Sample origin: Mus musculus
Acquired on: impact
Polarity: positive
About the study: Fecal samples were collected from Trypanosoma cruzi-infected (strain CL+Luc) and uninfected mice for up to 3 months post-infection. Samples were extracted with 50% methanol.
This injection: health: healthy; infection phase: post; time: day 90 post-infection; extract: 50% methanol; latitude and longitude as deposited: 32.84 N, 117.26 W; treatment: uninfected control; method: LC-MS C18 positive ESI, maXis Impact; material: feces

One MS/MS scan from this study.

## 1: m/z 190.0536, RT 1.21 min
strong (>30%): 128.054 [C6H10NS+ (CH2O3 lost)] 146.064 [C6H12NOS+ (CO2 lost)]
medium (5-30%): 86.101 91.059 [C4H11S+ (C3HNO3 lost)] 103.059 [C5H11S+ (C2HNO3 lost)] 116.073 117.061 118.069 [C5H12NS+ (C2O3 lost)] 129.052 147.067
weak (<5%): 105.051 110.071 116.054 120.084 130.045 130.068 143.076 145.054 148.044 172.043 188.042
Annotation: Level 4: C7H12NO3S+.
